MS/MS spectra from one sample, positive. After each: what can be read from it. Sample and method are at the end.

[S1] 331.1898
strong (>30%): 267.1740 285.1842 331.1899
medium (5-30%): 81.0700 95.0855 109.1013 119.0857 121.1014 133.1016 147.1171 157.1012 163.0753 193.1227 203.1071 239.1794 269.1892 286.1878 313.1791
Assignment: Ion C20H27O4+, likely [M+H]+ of C20H26O4; structure open. tR 4.5 min.
Peak formulas, by exact mass: 81.0700 = C6H9+; 95.0855 = C7H11+; 109.1013 = C8H13+; 119.0857 = C9H11+; 133.1016 = C10H13+; 147.1171 = C11H15+; 157.1012 = C12H13+; 163.0753 = C10H11O2+; 193.1227 = C12H17O2+; 203.1071 = C13H15O2+; 239.1794 = C18H23+ (C2H4O4 lost); 267.1740 = C19H23O+ (CH2O2 + H2O lost); 269.1892 = C19H25O+ (CH2O3 lost); 285.1842 = C19H25O2+ (CH2O2 lost); 313.1791 = C20H25O3+ (H2O lost); 331.1899 = C20H27O4+ precursor
Candidates for C20H26O4 [M+H]+, with the chance of each: CC(C(=O)O)c1ccc2c(c1)CCC1C(C)(C(=O)O)CCCC21C 0.23; 15-Hydroxy-7-oxodehydroabietic acid, CC(C)(O)c1ccc2c(c1)C(=O)CC1C(C)(C(=O)O)CCCC21C 0.05; none of these 0.72

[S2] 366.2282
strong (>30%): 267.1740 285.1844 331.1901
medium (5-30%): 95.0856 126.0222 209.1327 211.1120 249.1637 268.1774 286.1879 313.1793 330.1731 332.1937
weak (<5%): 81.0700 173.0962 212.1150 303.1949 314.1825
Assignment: Ion C20H32NO5+, likely [M+NH4]+ of C20H28O5; structure open. Class: Prenol lipids. tR 3.5 min.
Peak formulas, by exact mass: 81.0700 = C6H9+; 95.0856 = C7H11+; 173.0962 = C12H13O+; 249.1637 = C19H21+; 267.1740 = C19H23O+ (CH9NO4 lost); 285.1844 = C19H25O2+ (CH7NO3 lost); 313.1793 = C20H25O3+ (2 H2O + NH3 lost); 331.1901 = C20H27O4+ (H2O + NH3 lost)

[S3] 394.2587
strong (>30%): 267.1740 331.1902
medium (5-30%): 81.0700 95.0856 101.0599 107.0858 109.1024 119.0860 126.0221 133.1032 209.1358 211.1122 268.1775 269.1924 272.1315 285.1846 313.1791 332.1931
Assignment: Composition C22H36NO5+; not identified further. Class: Prenol lipids. tR 3.5 min.
Peak formulas, by exact mass: 81.0700 = C6H9+; 95.0856 = C7H11+; 101.0599 = C5H9O2+; 107.0858 = C8H11+; 109.1024 = C8H13+; 119.0860 = C9H11+; 211.1122 = C15H15O+; 267.1740 = C19H23O+; 285.1846 = C19H25O2+; 313.1791 = C20H25O3+ (C2H11NO2 lost); 331.1902 = C20H27O4+ (C2H9NO lost)

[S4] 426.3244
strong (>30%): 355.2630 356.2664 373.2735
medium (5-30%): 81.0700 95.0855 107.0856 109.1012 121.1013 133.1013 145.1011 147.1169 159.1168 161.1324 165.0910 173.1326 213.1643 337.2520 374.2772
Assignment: [M+NH4]+ of C24H40O5: cholic acid, CC(CCC(=O)O)C1CCC2C3C(O)CC4CC(O)CCC4(C)C3CC(O)C12C, or an isomer much like it. Class: Steroids and steroid derivatives. tR 4.0 min.
Peak formulas, by exact mass: 81.0700 = C6H9+; 95.0855 = C7H11+; 107.0856 = C8H11+; 109.1012 = C8H13+; 133.1013 = C10H13+; 145.1011 = C11H13+; 147.1169 = C11H15+; 159.1168 = C12H15+; 161.1324 = C12H17+; 165.0910 = C10H13O2+; 173.1326 = C13H17+; 213.1643 = C16H21+; 337.2520 = C24H33O+ (H11NO4 lost); 355.2630 = C24H35O2+ (H9NO3 lost); 373.2735 = C24H37O3+ (2 H2O + NH3 lost)
Candidates for C24H40O5 [M+NH4]+, with the chance of each: cholic acid, CC(CCC(=O)O)C1CCC2C3C(O)CC4CC(O)CCC4(C)C3CC(O)C12C 0.44; Muricholic acid, CC(CCC(=O)O)C1CCC2C3C(O)C(O)C4CC(O)CCC4(C)C3CCC12C 0.10; CC(CCC(=O)O)C1C(O)CC2C3C(O)CC4CCCCC4(C)C3CC(O)C21C 0.07; CC(CCC(=O)O)C1CC(O)C2C3CCC4CC(O)CCC4(C)C3C(O)CC12C 0.05; 1,3,12-Trihydroxycholan-24-oic acid, CC(CCC(=O)O)C1CCC2C3CCC4CC(O)CC(O)C4(C)C3CC(O)C12C 0.04; none of these 0.30

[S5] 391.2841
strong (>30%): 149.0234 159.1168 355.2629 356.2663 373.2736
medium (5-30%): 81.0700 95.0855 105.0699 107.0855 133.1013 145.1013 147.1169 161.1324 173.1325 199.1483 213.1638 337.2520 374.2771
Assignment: Composition C24H39O4+; not identified further. Class: Steroids and steroid derivatives. tR 4.5 min.
Peak formulas, by exact mass: 81.0700 = C6H9+; 95.0855 = C7H11+; 105.0699 = C8H9+; 107.0855 = C8H11+; 133.1013 = C10H13+; 145.1013 = C11H13+; 147.1169 = C11H15+; 149.0234 = C8H5O3+; 159.1168 = C12H15+; 161.1324 = C12H17+; 173.1325 = C13H17+; 199.1483 = C15H19+; 213.1638 = C16H21+; 337.2520 = C24H33O+ (3 H2O lost); 355.2629 = C24H35O2+ (2 H2O lost); 373.2736 = C24H37O3+ (H2O lost)

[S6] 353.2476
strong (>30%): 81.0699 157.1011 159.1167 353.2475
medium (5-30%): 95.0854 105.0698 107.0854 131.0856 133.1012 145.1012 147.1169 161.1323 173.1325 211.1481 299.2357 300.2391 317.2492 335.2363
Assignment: Composition C24H33O2+; not identified further. Class: Steroids and steroid derivatives. Possibly formed in the source. tR 4.3 min.
Peak formulas, by exact mass: 81.0699 = C6H9+; 95.0854 = C7H11+; 105.0698 = C8H9+; 107.0854 = C8H11+; 131.0856 = C10H11+; 133.1012 = C10H13+; 145.1012 = C11H13+; 147.1169 = C11H15+; 157.1011 = C12H13+; 159.1167 = C12H15+; 161.1323 = C12H17+; 173.1325 = C13H17+; 211.1481 = C16H19+; 299.2357 = C21H31O+ (C3H2O lost); 335.2363 = C24H31O+ (H2O lost); 353.2475 = C24H33O2+ precursor

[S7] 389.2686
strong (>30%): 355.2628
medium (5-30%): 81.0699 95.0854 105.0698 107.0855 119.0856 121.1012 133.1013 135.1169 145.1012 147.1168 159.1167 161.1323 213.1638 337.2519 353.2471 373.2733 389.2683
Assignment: Level 3: related to the [M+H-2H2O]+ ion of Muricholic acid, CC(CCC(=O)O)C1CCC2C3C(O)C(O)C4CC(O)CCC4(C)C3CCC12C, with +O (+15.9949 Da). That gives C24H37O4+. Likely change: an extra oxygen (hydroxylated or oxidized form). The formula is firmer than the structure. tR 4.4 min.
Peak formulas, by exact mass: 81.0699 = C6H9+; 95.0854 = C7H11+; 105.0698 = C8H9+; 107.0855 = C8H11+; 119.0856 = C9H11+; 133.1013 = C10H13+; 135.1169 = C10H15+; 145.1012 = C11H13+; 147.1168 = C11H15+; 159.1167 = C12H15+; 161.1323 = C12H17+; 213.1638 = C16H21+; 353.2471 = C24H33O2+ (2 H2O lost); 389.2683 = C24H37O4+ precursor

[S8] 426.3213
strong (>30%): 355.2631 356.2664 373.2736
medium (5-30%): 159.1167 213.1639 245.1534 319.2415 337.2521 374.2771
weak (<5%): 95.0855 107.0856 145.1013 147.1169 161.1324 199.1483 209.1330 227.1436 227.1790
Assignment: Neutral formula C24H40O5 ([M+NH4]+); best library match cholic acid, SMILES CC(CCC(=O)O)C1CCC2C3C(O)CC4CC(O)CCC4(C)C3CC(O)C12C. tR 4.4 min.
Peak formulas, by exact mass: 95.0855 = C7H11+; 107.0856 = C8H11+; 145.1013 = C11H13+; 147.1169 = C11H15+; 159.1167 = C12H15+; 161.1324 = C12H17+; 199.1483 = C15H19+; 209.1330 = C16H17+; 213.1639 = C16H21+; 227.1436 = C16H19O+; 227.1790 = C17H23+; 337.2521 = C24H33O+ (H11NO4 lost); 355.2631 = C24H35O2+ (H9NO3 lost); 373.2736 = C24H37O3+ (2 H2O + NH3 lost)

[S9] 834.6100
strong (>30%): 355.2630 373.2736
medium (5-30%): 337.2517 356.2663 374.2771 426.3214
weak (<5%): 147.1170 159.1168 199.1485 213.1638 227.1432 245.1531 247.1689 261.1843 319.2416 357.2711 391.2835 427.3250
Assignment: Composition C48H84NO10+; not identified further. tR 4.5 min.
Peak formulas, by exact mass: 213.1638 = C16H21+; 245.1531 = C16H21O2+; 319.2416 = C24H31+; 337.2517 = C24H33O+; 355.2630 = C24H35O2+; 373.2736 = C24H37O3+; 426.3214 = C24H44NO5+

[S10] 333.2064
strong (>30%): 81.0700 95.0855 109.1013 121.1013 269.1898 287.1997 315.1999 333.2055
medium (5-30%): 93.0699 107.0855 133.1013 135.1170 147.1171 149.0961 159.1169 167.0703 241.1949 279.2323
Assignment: Composition C20H29O4+; not identified further. tR 4.5 min.
Peak formulas, by exact mass: 81.0700 = C6H9+; 93.0699 = C7H9+; 95.0855 = C7H11+; 107.0855 = C8H11+; 109.1013 = C8H13+; 133.1013 = C10H13+; 135.1170 = C10H15+; 147.1171 = C11H15+; 149.0961 = C10H13O+; 159.1169 = C12H15+; 167.0703 = C9H11O3+; 241.1949 = C18H25+ (C2H4O4 lost); 269.1898 = C19H25O+ (CH2O2 + H2O lost); 287.1997 = C19H27O2+ (CH2O2 lost); 333.2055 = C20H29O4+ precursor

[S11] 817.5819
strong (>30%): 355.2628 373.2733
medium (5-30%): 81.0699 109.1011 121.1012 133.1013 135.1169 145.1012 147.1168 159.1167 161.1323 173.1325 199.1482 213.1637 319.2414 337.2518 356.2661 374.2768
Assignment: Composition C48H81O10+; not identified further. tR 4.0 min.
Peak formulas, by exact mass: 81.0699 = C6H9+; 109.1011 = C8H13+; 133.1013 = C10H13+; 135.1169 = C10H15+; 145.1012 = C11H13+; 147.1168 = C11H15+; 159.1167 = C12H15+; 161.1323 = C12H17+; 173.1325 = C13H17+; 199.1482 = C15H19+; 213.1637 = C16H21+; 319.2414 = C24H31+; 337.2518 = C24H33O+; 355.2628 = C24H35O2+; 373.2733 = C24H37O3+
Candidates for C24H40O5 [2M+H]+, with the chance of each: Muricholic acid, CC(CCC(=O)O)C1CCC2C3C(O)C(O)C4CC(O)CCC4(C)C3CCC12C 0.30; none of these 0.70

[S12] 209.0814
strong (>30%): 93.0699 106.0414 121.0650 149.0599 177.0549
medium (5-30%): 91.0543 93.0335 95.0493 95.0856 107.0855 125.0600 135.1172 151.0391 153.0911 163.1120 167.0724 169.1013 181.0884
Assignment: Composition C11H13O4+; not identified further. tR 3.5 min.
Peak formulas, by exact mass: 91.0543 = C7H7+; 93.0335 = C6H5O+; 93.0699 = C7H9+; 95.0493 = C6H7O+; 95.0856 = C7H11+; 106.0414 = C7H6O+•; 107.0855 = C8H11+; 121.0650 = C8H9O+ (C3H4O3 lost); 125.0600 = C7H9O2+ (C4H4O2 lost); 149.0599 = C9H9O2+ (C2H4O2 lost); 151.0391 = C8H7O3+ (C3H6O lost); 153.0911 = C9H13O2+ (C2O2 lost); 177.0549 = C10H9O3+ (CH4O lost)

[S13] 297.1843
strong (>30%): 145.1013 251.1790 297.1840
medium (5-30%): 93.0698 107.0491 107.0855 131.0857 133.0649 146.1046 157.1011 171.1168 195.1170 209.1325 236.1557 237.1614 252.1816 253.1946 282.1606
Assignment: Composition C20H25O2+; not identified further. Class: Prenol lipids. tR 3.8 min.
Peak formulas, by exact mass: 93.0698 = C7H9+; 107.0491 = C7H7O+; 107.0855 = C8H11+; 131.0857 = C10H11+; 133.0649 = C9H9O+; 145.1013 = C11H13+; 157.1011 = C12H13+; 171.1168 = C13H15+; 195.1170 = C15H15+; 209.1325 = C16H17+ (C4H8O2 lost); 236.1557 = C18H20+•; 251.1790 = C19H23+ (CH2O2 lost); 253.1946 = C19H25+ (CO2 lost); 282.1606 = C19H22O2+•; 297.1840 = C20H25O2+ precursor

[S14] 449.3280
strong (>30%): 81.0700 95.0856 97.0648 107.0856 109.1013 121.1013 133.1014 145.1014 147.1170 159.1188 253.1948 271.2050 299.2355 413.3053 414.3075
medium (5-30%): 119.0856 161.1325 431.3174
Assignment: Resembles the [M+H-H2O]+ spectrum of cholic acid (CC(CCC(=O)O)C1CCC2C3C(O)CC4CC(O)CCC4(C)C3CC(O)C12C, m/z 391.2843); the precursor differs by +C3H6O. Ion formula C27H45O5+. Treat the relationship as a lead only. tR 3.9 min.
Peak formulas, by exact mass: 81.0700 = C6H9+; 95.0856 = C7H11+; 107.0856 = C8H11+; 109.1013 = C8H13+; 119.0856 = C9H11+; 133.1014 = C10H13+; 145.1014 = C11H13+; 147.1170 = C11H15+; 161.1325 = C12H17+; 271.2050 = C19H27O+; 299.2355 = C21H31O+; 413.3053 = C27H41O3+ (2 H2O lost); 431.3174 = C27H43O4+ (H2O lost)

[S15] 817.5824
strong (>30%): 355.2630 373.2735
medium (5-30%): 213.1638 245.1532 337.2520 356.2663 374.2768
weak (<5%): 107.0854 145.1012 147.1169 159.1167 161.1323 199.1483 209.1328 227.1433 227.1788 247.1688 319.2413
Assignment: Composition C48H81O10+; not identified further. Class: Steroids and steroid derivatives. tR 4.4 min.
Peak formulas, by exact mass: 159.1167 = C12H15+; 213.1638 = C16H21+; 245.1532 = C16H21O2+; 319.2413 = C24H31+; 337.2520 = C24H33O+; 355.2630 = C24H35O2+; 373.2735 = C24H37O3+
Candidates for C24H40O5 [2M+H]+, with the chance of each: cholic acid, CC(CCC(=O)O)C1CCC2C3C(O)CC4CC(O)CCC4(C)C3CC(O)C12C 0.30; none of these 0.70

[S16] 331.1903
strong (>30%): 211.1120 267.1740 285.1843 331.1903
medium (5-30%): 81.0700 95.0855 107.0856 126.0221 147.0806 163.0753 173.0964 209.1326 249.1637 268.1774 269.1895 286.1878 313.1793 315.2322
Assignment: Composition C20H27O4+; not identified further. tR 3.5 min.
Peak formulas, by exact mass: 81.0700 = C6H9+; 95.0855 = C7H11+; 107.0856 = C8H11+; 147.0806 = C10H11O+; 163.0753 = C10H11O2+; 173.0964 = C12H13O+; 209.1326 = C16H17+; 211.1120 = C15H15O+; 249.1637 = C19H21+ (CH6O4 lost); 267.1740 = C19H23O+ (CH2O2 + H2O lost); 269.1895 = C19H25O+ (CH2O3 lost); 285.1843 = C19H25O2+ (CH2O2 lost); 313.1793 = C20H25O3+ (H2O lost); 331.1903 = C20H27O4+ precursor

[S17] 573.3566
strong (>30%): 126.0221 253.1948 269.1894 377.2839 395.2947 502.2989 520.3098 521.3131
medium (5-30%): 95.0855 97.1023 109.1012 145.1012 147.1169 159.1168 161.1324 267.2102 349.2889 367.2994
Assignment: Ion C29H53N2O7S+, likely [M+NH4]+ of C29H49NO7S; structure open. Class: Steroids and steroid derivatives. tR 3.8 min.
Peak formulas, by exact mass: 95.0855 = C7H11+; 97.1023 = C7H13+; 109.1012 = C8H13+; 126.0221 = C2H8NO3S+; 145.1012 = C11H13+; 147.1169 = C11H15+; 159.1168 = C12H15+; 161.1324 = C12H17+; 253.1948 = C19H25+; 267.2102 = C20H27+; 269.1894 = C19H25O+; 367.2994 = C26H39O+; 502.2989 = C29H44NO4S+ (H9NO3 lost); 520.3098 = C29H46NO5S+ (2 H2O + NH3 lost)

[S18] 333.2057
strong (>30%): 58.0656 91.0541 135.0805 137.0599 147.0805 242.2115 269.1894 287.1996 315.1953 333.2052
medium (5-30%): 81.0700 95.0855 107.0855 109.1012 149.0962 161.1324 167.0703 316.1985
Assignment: Ion C20H29O4+, likely [M+H]+ of C20H28O4; structure open. tR 3.9 min.
Peak formulas, by exact mass: 81.0700 = C6H9+; 91.0541 = C7H7+; 95.0855 = C7H11+; 107.0855 = C8H11+; 109.1012 = C8H13+; 135.0805 = C9H11O+; 137.0599 = C8H9O2+; 147.0805 = C10H11O+; 149.0962 = C10H13O+; 161.1324 = C12H17+; 167.0703 = C9H11O3+; 269.1894 = C19H25O+ (CH2O2 + H2O lost); 287.1996 = C19H27O2+ (CH2O2 lost); 315.1953 = C20H27O3+ (H2O lost); 333.2052 = C20H29O4+ precursor
Candidates for C20H28O4 [M+H]+, with the chance of each: C=C1C(=O)C23CCC4C(C)(C(=O)O)CCCC4(C)C2CCC1(O)C3 0.07; CC(C)(O)c1ccc2c(c1)C(O)CC1C(C)(C(=O)O)CCCC21C 0.07; 9-Hydroxy-15-oxokaur-16-en-19-oic acid, C=C1C(=O)C23CCC4C(C)(C(=O)O)CCCC4(C)C2(O)CCC1C3 0.07; C=C1C(=O)C23CCC4C(C)(C(=O)O)CCCC4(C)C2C(O)CC1C3 0.04; CC1(C(=O)O)CCCC2(C)C3CCC4(O)CC3(C=C4C=O)CCC12 0.03; none of these 0.72

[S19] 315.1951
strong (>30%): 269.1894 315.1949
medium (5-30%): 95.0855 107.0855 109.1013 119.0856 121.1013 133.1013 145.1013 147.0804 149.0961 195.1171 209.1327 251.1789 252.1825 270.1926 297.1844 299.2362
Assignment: Composition C20H27O3+; not identified further. tR 3.9 min.
Peak formulas, by exact mass: 95.0855 = C7H11+; 107.0855 = C8H11+; 109.1013 = C8H13+; 119.0856 = C9H11+; 133.1013 = C10H13+; 145.1013 = C11H13+; 147.0804 = C10H11O+; 149.0961 = C10H13O+; 195.1171 = C15H15+; 209.1327 = C16H17+; 251.1789 = C19H23+ (CH2O2 + H2O lost); 269.1894 = C19H25O+ (CH2O2 lost); 297.1844 = C20H25O2+ (H2O lost); 315.1949 = C20H27O3+ precursor

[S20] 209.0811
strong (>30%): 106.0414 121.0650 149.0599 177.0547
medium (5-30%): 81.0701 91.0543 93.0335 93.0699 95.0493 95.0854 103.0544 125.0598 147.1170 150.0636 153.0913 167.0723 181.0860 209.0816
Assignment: Composition C11H13O4+; not identified further. tR 3.6 min.
Peak formulas, by exact mass: 81.0701 = C6H9+; 91.0543 = C7H7+; 93.0335 = C6H5O+; 93.0699 = C7H9+; 95.0493 = C6H7O+; 95.0854 = C7H11+; 103.0544 = C8H7+; 106.0414 = C7H6O+•; 121.0650 = C8H9O+ (C3H4O3 lost); 125.0598 = C7H9O2+ (C4H4O2 lost); 149.0599 = C9H9O2+ (C2H4O2 lost); 153.0913 = C9H13O2+ (C2O2 lost); 177.0547 = C10H9O3+ (CH4O lost); 181.0860 = C10H13O3+ (CO lost); 209.0816 = C11H13O4+ precursor

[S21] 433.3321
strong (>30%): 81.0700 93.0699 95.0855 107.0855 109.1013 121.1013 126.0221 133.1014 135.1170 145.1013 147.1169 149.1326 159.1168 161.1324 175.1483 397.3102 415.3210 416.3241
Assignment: Composition C27H45O4+; not identified further. Class: Steroids and steroid derivatives. tR 4.5 min.
Peak formulas, by exact mass: 81.0700 = C6H9+; 93.0699 = C7H9+; 95.0855 = C7H11+; 107.0855 = C8H11+; 109.1013 = C8H13+; 133.1014 = C10H13+; 135.1170 = C10H15+; 145.1013 = C11H13+; 147.1169 = C11H15+; 149.1326 = C11H17+; 159.1168 = C12H15+; 161.1324 = C12H17+; 175.1483 = C13H19+; 397.3102 = C27H41O2+ (2 H2O lost); 415.3210 = C27H43O3+ (H2O lost)
Candidates, with the chance of each: Calcitetrol, C=C1C(=CC=C2CCCC3(C)C2CCC3C(C)CCC(O)C(C)(C)O)CC(O)CC1O as [M+H]+ 0.12; CC(C)(CCCC(C)(OO)C1CCC2C3CC=C4CC(O)CCC4(C)C3CCC21C)OO as [M+H-H2O]+ 0.04; none of these 0.84

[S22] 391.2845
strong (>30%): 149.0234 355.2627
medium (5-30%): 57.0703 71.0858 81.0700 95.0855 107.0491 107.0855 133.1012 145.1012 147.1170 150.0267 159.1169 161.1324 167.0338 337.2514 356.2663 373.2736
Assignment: Composition C24H39O4+; not identified further. Class: Steroids and steroid derivatives. tR 3.8 min.
Peak formulas, by exact mass: 57.0703 = C4H9+; 71.0858 = C5H11+; 81.0700 = C6H9+; 95.0855 = C7H11+; 107.0491 = C7H7O+; 107.0855 = C8H11+; 133.1012 = C10H13+; 145.1012 = C11H13+; 147.1170 = C11H15+; 149.0234 = C8H5O3+; 159.1169 = C12H15+; 161.1324 = C12H17+; 167.0338 = C8H7O4+; 337.2514 = C24H33O+ (3 H2O lost); 355.2627 = C24H35O2+ (2 H2O lost); 373.2736 = C24H37O3+ (H2O lost)

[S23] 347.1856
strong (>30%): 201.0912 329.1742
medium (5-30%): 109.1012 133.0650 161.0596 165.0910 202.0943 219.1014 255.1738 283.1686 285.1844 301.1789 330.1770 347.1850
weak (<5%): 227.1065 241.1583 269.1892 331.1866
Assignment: Composition C20H27O5+; not identified further. Class: Prenol lipids. tR 4.0 min.
Peak formulas, by exact mass: 109.1012 = C8H13+; 133.0650 = C9H9O+; 161.0596 = C10H9O2+; 165.0910 = C10H13O2+; 201.0912 = C13H13O2+; 219.1014 = C13H15O3+; 227.1065 = C15H15O2+; 241.1583 = C17H21O+; 255.1738 = C18H23O+ (C2H4O4 lost); 269.1892 = C19H25O+ (CH2O4 lost); 283.1686 = C19H23O2+ (CH2O2 + H2O lost); 285.1844 = C19H25O2+ (CH2O3 lost); 301.1789 = C19H25O3+ (CH2O2 lost); 329.1742 = C20H25O4+ (H2O lost); 347.1850 = C20H27O5+ precursor

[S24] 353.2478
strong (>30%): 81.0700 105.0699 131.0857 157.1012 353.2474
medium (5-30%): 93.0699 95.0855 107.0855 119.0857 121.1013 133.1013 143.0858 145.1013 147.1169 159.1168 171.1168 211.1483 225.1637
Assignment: Composition C24H33O2+; not identified further. Class: Steroids and steroid derivatives. tR 3.8 min.
Peak formulas, by exact mass: 81.0700 = C6H9+; 93.0699 = C7H9+; 95.0855 = C7H11+; 105.0699 = C8H9+; 107.0855 = C8H11+; 119.0857 = C9H11+; 131.0857 = C10H11+; 133.1013 = C10H13+; 143.0858 = C11H11+; 145.1013 = C11H13+; 147.1169 = C11H15+; 157.1012 = C12H13+; 159.1168 = C12H15+; 171.1168 = C13H15+; 211.1483 = C16H19+; 225.1637 = C17H21+; 353.2474 = C24H33O2+ precursor

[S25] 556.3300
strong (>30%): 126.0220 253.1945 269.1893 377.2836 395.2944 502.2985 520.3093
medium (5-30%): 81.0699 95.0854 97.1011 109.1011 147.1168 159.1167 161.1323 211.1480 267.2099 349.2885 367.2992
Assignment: Ion C29H50NO7S+, likely [M+H]+ of C29H49NO7S; structure open. tR 3.8 min.
Peak formulas, by exact mass: 81.0699 = C6H9+; 95.0854 = C7H11+; 97.1011 = C7H13+; 109.1011 = C8H13+; 126.0220 = C2H8NO3S+; 147.1168 = C11H15+; 159.1167 = C12H15+; 161.1323 = C12H17+; 211.1480 = C16H19+; 253.1945 = C19H25+; 267.2099 = C20H27+; 269.1893 = C19H25O+; 349.2885 = C26H37+; 367.2992 = C26H39O+; 377.2836 = C27H37O+; 395.2944 = C27H39O2+; 502.2985 = C29H44NO4S+ (3 H2O lost); 520.3093 = C29H46NO5S+ (2 H2O lost)

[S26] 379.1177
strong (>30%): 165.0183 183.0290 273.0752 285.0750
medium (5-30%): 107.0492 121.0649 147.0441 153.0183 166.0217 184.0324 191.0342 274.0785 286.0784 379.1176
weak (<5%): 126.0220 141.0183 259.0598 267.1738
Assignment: Ion C22H19O6+, likely [M+H]+ of C22H18O6; structure open. tR 4.3 min.
Peak formulas, by exact mass: 107.0492 = C7H7O+; 121.0649 = C8H9O+; 147.0441 = C9H7O2+; 153.0183 = C7H5O4+; 165.0183 = C8H5O4+; 183.0290 = C8H7O5+; 191.0342 = C10H7O4+; 259.0598 = C14H11O5+; 273.0752 = C15H13O5+; 285.0750 = C16H13O5+ (C6H6O lost); 379.1176 = C22H19O6+ precursor
Candidates for C22H18O6 [M+H]+, with the chance of each: Phelligrin A, O=C1CC(c2ccc(O)cc2)Oc2cc(O)c(Cc3ccccc3O)c(O)c21 0.13; O=C1CC(c2ccc(O)cc2)Oc2c(Cc3ccccc3O)c(O)cc(O)c21 (in silico) 0.04; none of these 0.83

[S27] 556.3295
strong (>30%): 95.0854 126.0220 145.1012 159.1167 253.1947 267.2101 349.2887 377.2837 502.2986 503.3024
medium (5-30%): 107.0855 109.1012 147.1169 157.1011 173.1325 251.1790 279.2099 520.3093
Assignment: Ion C29H50NO7S+, likely [M+H]+ of C29H49NO7S; structure open. Class: Steroids and steroid derivatives. tR 4.1 min.
Peak formulas, by exact mass: 95.0854 = C7H11+; 107.0855 = C8H11+; 109.1012 = C8H13+; 126.0220 = C2H8NO3S+; 145.1012 = C11H13+; 147.1169 = C11H15+; 157.1011 = C12H13+; 159.1167 = C12H15+; 173.1325 = C13H17+; 251.1790 = C19H23+; 253.1947 = C19H25+; 267.2101 = C20H27+; 279.2099 = C21H27+; 349.2887 = C26H37+; 377.2837 = C27H37O+; 502.2986 = C29H44NO4S+ (3 H2O lost); 520.3093 = C29H46NO5S+ (2 H2O lost)

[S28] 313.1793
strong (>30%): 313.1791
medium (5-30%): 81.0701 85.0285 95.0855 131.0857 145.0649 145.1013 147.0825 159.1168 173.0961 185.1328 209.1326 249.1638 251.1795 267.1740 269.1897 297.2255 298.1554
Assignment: Composition C20H25O3+; not identified further. tR 3.7 min.
Peak formulas, by exact mass: 81.0701 = C6H9+; 85.0285 = C4H5O2+; 95.0855 = C7H11+; 131.0857 = C10H11+; 145.0649 = C10H9O+; 145.1013 = C11H13+; 159.1168 = C12H15+; 173.0961 = C12H13O+; 185.1328 = C14H17+; 209.1326 = C16H17+; 249.1638 = C19H21+ (CH2O2 + H2O lost); 251.1795 = C19H23+ (CH2O3 lost); 267.1740 = C19H23O+ (CH2O2 lost); 269.1897 = C19H25O+ (CO2 lost); 298.1554 = C19H22O3+•; 313.1791 = C20H25O3+ precursor

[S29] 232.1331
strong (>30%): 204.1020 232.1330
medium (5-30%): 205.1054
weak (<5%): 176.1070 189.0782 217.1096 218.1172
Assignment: Composition C14H18NO2+; not identified further. tR 3.9 min.
Peak formulas, by exact mass: 204.1020 = C12H14NO2+ (C2H4 lost); 232.1330 = C14H18NO2+ precursor

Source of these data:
Organism: Mus musculus
Mass spectrometer: Q-Exactive
Preparation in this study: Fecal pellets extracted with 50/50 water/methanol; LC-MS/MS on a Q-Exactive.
Run details: medium: high-fat diet; time: collection 4; setting: On counter; genotype: LDLR knockout; treatment: room air control; latitude and longitude as deposited: 32.84 N, 117.26 W; cage: 12; material: feces; extract: 50/50 water/methanol; dose: 4 weeks
Study: Mouse Fecal Metabolites
